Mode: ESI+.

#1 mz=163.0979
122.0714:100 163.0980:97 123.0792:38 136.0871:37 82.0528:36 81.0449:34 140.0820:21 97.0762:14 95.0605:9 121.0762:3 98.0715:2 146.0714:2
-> Ion formula C8H11N4+; adduct and structure open. RT 11.5 min.
Assigned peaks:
  163.0980 = C8H11N4+ precursor
  136.0871 = C7H10N3+ loss of HCN
  123.0792 = C6H9N3+•
  122.0714 = C6H8N3+ loss of C2H3N
  97.0762 = C5H9N2+ loss of C3H2N2
  95.0605 = C5H7N2+ loss of C3H4N2
  81.0449 = C4H5N2+ loss of C4H6N2

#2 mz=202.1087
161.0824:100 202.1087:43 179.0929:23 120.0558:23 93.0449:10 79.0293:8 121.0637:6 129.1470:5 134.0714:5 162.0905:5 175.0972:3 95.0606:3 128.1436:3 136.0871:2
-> Ion formula C10H12N5+; adduct and structure open. RT 11.5 min.
Assigned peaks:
  202.1087 = C10H12N5+ precursor
  161.0824 = C8H9N4+ loss of C2H3N
  134.0714 = C7H8N3+ loss of C3H4N2
  120.0558 = C6H6N3+ loss of C4H6N2
  93.0449 = C5H5N2+ loss of C5H7N3
  79.0293 = C4H3N2+ loss of C6H9N3

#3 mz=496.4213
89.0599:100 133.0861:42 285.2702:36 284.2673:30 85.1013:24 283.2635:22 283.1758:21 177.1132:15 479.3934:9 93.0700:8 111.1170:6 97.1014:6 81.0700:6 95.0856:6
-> C26H58NO7+; most likely C26H54O7 as [M+NH4]+. No structure assigned. Likely class: Organooxygen compounds. RT 11.5 min.
Candidates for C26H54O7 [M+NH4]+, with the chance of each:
  3,6,9,12,15,18-Hexaoxadotriacontan-1-ol, CCCCCCCCCCCCCCOCCOCCOCCOCCOCCOCCO 37%
  something else 63%
Assigned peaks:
  479.3934 = C26H55O7+ loss of NH3
  283.1758 = C12H27O7+
  111.1170 = C8H15+
  97.1014 = C7H13+
  95.0856 = C7H11+
  93.0700 = C7H9+
  85.1013 = C6H13+
  81.0700 = C6H9+

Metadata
Source given for the study: environmental samples
Acquired on: Q Exactive
Study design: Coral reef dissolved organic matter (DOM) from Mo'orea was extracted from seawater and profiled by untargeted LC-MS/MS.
Preparation in this study: Seawater filtered at 0.22 µm, acidified to pH<2, extracted on Bond Elut PPL cartridges, resuspended; LC-MS/MS on Q Exactive; features processed in MZmine3.
This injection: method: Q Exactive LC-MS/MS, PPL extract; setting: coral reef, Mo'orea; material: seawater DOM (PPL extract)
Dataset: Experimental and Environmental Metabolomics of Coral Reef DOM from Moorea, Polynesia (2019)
